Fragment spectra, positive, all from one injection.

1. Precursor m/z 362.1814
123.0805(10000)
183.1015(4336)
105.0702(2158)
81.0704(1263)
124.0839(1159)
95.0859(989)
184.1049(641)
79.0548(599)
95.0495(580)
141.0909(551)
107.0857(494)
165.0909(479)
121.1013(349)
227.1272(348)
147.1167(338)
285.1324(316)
Likely formula C16H24O8 ([M+NH4]+, ion C16H28NO8+). Likely class: Carboxylic acids and derivatives. (p = 0.99). RT 3.8 min.
Peak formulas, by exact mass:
  183.1015 C10H15O3+
  165.0909 C10H13O2+
  141.0909 C8H13O2+
  123.0805 C8H11O+
  107.0857 C8H11+
  105.0702 C8H9+
  95.0859 C7H11+
  95.0495 C6H7O+
  81.0704 C6H9+
  79.0548 C6H7+

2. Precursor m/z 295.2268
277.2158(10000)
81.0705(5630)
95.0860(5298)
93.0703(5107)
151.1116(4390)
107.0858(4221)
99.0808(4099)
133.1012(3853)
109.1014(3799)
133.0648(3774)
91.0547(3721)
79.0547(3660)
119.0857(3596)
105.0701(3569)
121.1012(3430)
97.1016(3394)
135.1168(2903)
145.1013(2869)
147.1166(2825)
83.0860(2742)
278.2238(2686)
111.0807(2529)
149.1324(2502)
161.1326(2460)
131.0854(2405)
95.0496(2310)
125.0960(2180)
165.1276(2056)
The ion is C18H31O3+. (p = 1.00). RT 3.8 min.
Peak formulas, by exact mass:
  278.2238 C18H30O2+•
  277.2158 C18H29O2+ (loss of H2O)
  165.1276 C11H17O+
  161.1326 C12H17+
  151.1116 C10H15O+
  149.1324 C11H17+
  147.1166 C11H15+
  145.1013 C11H13+
  135.1168 C10H15+
  133.0648 C9H9O+
  131.0854 C10H11+
  125.0960 C8H13O+
  121.1012 C9H13+
  119.0857 C9H11+
  111.0807 C7H11O+
  109.1014 C8H13+
  107.0858 C8H11+
  105.0701 C8H9+
  99.0808 C6H11O+
  97.1016 C7H13+
  95.0860 C7H11+
  95.0496 C6H7O+
  93.0703 C7H9+
  91.0547 C7H7+
  83.0860 C6H11+
  81.0705 C6H9+
  79.0547 C6H7+

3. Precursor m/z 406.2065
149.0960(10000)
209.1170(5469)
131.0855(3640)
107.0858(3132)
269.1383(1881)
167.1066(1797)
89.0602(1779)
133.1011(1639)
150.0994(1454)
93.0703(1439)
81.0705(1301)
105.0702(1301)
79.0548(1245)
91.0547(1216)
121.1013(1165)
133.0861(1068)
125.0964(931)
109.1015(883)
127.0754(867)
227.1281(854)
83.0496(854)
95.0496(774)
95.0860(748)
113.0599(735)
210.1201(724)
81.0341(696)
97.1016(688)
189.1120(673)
Likely formula C18H28O9 ([M+NH4]+, ion C18H32NO9+). (p = 0.93). RT 3.8 min.
Peak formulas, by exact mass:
  269.1383 C14H21O5+
  227.1281 C12H19O4+
  209.1170 C12H17O3+
  189.1120 C9H17O4+
  167.1066 C10H15O2+
  149.0960 C10H13O+
  131.0855 C10H11+
  127.0754 C7H11O2+
  125.0964 C8H13O+
  121.1013 C9H13+
  113.0599 C6H9O2+
  109.1015 C8H13+
  107.0858 C8H11+
  105.0702 C8H9+
  97.1016 C7H13+
  95.0860 C7H11+
  95.0496 C6H7O+
  93.0703 C7H9+
  91.0547 C7H7+
  89.0602 C4H9O2+
  83.0496 C5H7O+
  81.0705 C6H9+
  81.0341 C5H5O+
  79.0548 C6H7+

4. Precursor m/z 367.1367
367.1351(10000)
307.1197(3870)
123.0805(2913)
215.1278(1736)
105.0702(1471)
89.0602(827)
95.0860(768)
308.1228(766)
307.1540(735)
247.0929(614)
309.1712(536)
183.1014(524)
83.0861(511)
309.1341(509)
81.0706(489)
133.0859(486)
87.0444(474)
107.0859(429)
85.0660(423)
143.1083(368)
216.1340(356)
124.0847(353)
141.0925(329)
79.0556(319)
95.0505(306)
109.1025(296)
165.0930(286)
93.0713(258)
Likely formula C16H24O8 ([M+Na]+, ion C16H24NaO8+). Likely class: Carboxylic acids and derivatives. (p = 0.99). RT 3.8 min.
Peak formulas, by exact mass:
  367.1351 C16H24NaO8+ (precursor)
  309.1341 C16H21O6+ (loss of H3NaO2)
  307.1197 C16H19O6+ (loss of H5NaO2)
  247.0929 C12H16NaO4+
  215.1278 C11H19O4+
  183.1014 C10H15O3+
  123.0805 C8H11O+
  107.0859 C8H11+
  105.0702 C8H9+
  95.0860 C7H11+
  89.0602 C4H9O2+
  87.0444 C4H7O2+
  85.0660 C5H9O+
  83.0861 C6H11+
  81.0706 C6H9+

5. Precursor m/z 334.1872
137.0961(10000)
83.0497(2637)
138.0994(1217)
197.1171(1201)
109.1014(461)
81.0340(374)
Likely formula C15H24O7 ([M+NH4]+, ion C15H28NO7+). (p = 0.99). RT 3.8 min.
Peak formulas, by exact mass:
  197.1171 C11H17O3+
  137.0961 C9H13O+
  109.1014 C8H13+
  83.0497 C5H7O+
Chance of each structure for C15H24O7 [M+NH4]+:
  (3,4-diacetyloxy-6-propan-2-yloxan-2-yl)methyl acetate, CC(=O)OCC1OC(C(C)C)CC(OC(C)=O)C1OC(C)=O, p=12%
  CC(=O)OC1OC(C(C)C)C(C)C(OC(C)=O)C1OC(C)=O, p=10%
  CC(=O)OC1C(C)OC(C(C)C)C(OC(C)=O)C1OC(C)=O, p=7%
  [(3R,4S,5S,6S)-4,5-diacetyloxy-6-butyloxan-3-yl] acetate, CCCCC1OCC(OC(C)=O)C(OC(C)=O)C1OC(C)=O, p=5%
  not listed, p=66%

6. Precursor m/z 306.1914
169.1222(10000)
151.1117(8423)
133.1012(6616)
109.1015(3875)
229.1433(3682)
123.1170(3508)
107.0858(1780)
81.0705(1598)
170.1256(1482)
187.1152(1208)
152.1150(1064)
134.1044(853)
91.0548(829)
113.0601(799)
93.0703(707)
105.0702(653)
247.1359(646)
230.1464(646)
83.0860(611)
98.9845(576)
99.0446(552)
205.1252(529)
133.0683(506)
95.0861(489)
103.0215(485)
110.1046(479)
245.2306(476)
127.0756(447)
Likely formula C14H24O6 ([M+NH4]+, ion C14H28NO6+). (p = 0.97). RT 3.8 min.
Peak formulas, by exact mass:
  229.1433 C12H21O4+ (loss of C2H7NO2)
  169.1222 C10H17O2+
  151.1117 C10H15O+
  127.0756 C7H11O2+
  123.1170 C9H15+
  113.0601 C6H9O2+
  109.1015 C8H13+
  107.0858 C8H11+
  105.0702 C8H9+
  99.0446 C5H7O2+
  95.0861 C7H11+
  93.0703 C7H9+
  91.0548 C7H7+
  83.0860 C6H11+
  81.0705 C6H9+

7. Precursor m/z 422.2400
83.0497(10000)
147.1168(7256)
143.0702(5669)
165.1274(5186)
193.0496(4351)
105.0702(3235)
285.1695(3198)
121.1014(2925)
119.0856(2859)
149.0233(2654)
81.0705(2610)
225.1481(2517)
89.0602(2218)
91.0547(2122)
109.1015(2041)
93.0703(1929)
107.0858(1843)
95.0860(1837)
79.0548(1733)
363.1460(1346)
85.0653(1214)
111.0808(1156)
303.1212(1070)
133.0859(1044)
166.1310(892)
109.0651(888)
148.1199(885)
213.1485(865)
Likely formula C19H32O9 ([M+NH4]+, ion C19H36NO9+). Likely class: Carboxylic acids and derivatives. (p = 0.93). RT 3.8 min.
Peak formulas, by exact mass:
  285.1695 C15H25O5+
  225.1481 C13H21O3+
  213.1485 C12H21O3+
  193.0496 C10H9O4+
  165.1274 C11H17O+
  149.0233 C8H5O3+
  147.1168 C11H15+
  143.0702 C7H11O3+
  121.1014 C9H13+
  119.0856 C9H11+
  111.0808 C7H11O+
  109.1015 C8H13+
  109.0651 C7H9O+
  107.0858 C8H11+
  105.0702 C8H9+
  95.0860 C7H11+
  93.0703 C7H9+
  91.0547 C7H7+
  89.0602 C4H9O2+
  85.0653 C5H9O+
  83.0497 C5H7O+
  81.0705 C6H9+
  79.0548 C6H7+

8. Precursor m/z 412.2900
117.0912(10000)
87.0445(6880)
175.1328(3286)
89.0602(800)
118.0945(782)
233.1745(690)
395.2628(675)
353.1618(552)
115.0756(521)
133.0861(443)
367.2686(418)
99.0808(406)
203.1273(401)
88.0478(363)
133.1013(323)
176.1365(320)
Likely formula C19H38O8 ([M+NH4]+, ion C19H42NO8+). (p = 0.93). RT 3.8 min.
Peak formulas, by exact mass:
  395.2628 C19H39O8+ (loss of NH3)
  367.2686 C18H39O7+ (loss of CH3NO)
  233.1745 C12H25O4+
  203.1273 C10H19O4+
  175.1328 C9H19O3+
  117.0912 C6H13O2+
  115.0756 C6H11O2+
  99.0808 C6H11O+
  89.0602 C4H9O2+
  87.0445 C4H7O2+
Chance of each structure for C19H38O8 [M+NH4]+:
  CC(O)COC(C)COC(C)COC(C)COC(C)COC(C)COC=O (in silico), p=14%
  CC(COC(C)COC(C)COC(C)COC(C)COC(C)CO)OC=O (in silico), p=6%
  not listed, p=80%

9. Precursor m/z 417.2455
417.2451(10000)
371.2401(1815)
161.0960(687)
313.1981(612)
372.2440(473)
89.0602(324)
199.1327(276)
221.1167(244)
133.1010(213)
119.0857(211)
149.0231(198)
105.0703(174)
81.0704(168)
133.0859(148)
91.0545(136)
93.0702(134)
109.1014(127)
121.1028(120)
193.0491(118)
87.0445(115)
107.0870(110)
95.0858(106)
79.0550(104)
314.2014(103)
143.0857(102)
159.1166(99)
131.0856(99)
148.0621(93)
Likely formula C19H38O8 ([M+Na]+, ion C19H38NaO8+). Another ion of the same compound would help confirm this. (p = 0.90). RT 3.8 min.
Peak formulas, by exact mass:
  417.2451 C19H38NaO8+ (precursor)
  371.2401 C18H36NaO6+ (loss of CH2O2)
  313.1981 C15H30NaO5+
  199.1327 C11H19O3+
  161.0960 C11H13O+
  159.1166 C12H15+
  149.0231 C8H5O3+
  143.0857 C11H11+
  131.0856 C10H11+
  119.0857 C9H11+
  109.1014 C8H13+
  105.0703 C8H9+
  95.0858 C7H11+
  93.0702 C7H9+
  91.0545 C7H7+
  89.0602 C4H9O2+
  87.0445 C4H7O2+
  81.0704 C6H9+
  79.0550 C6H7+

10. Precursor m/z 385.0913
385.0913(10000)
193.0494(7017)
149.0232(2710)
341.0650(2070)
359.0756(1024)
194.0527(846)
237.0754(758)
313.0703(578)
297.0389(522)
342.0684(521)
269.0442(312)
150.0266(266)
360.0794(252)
The ion is C20H17O8+. (p = 0.98). RT 3.9 min.
Peak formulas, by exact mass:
  385.0913 C20H17O8+ (precursor)
  359.0756 C18H15O8+ (loss of C2H2)
  341.0650 C18H13O7+ (loss of C2H4O)
  313.0703 C17H13O6+ (loss of C3H4O2)
  297.0389 C16H9O6+ (loss of C4H8O2)
  269.0442 C15H9O5+
  237.0754 C12H13O5+
  193.0494 C10H9O4+
  149.0232 C8H5O3+

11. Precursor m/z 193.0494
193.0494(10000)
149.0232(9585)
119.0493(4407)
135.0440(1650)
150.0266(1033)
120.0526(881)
The ion is C10H9O4+. (p = 0.99). RT 3.9 min.
Peak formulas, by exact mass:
  193.0494 C10H9O4+ (precursor)
  149.0232 C8H5O3+ (loss of C2H4O)
  135.0440 C8H7O2+ (loss of C2H2O2)
  119.0493 C8H7O+ (loss of C2H2O3)

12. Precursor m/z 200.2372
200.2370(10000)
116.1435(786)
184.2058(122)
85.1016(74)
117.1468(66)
The ion is C13H30N+. Likely class: Organonitrogen compounds. (p = 1.00). RT 3.9 min.
Peak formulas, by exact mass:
  200.2370 C13H30N+ (precursor)
  184.2058 C12H26N+ (loss of CH4)
  116.1435 C7H18N+ (loss of C6H12)
  85.1016 C6H13+

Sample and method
Organism: Homo sapiens
Acquired on: Q Exactive
Preparation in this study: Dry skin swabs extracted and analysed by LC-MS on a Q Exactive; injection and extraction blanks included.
Material: skin swab, left hip (dry swab)
Clinical group: pre rupture
Time: 4 days since placement
Data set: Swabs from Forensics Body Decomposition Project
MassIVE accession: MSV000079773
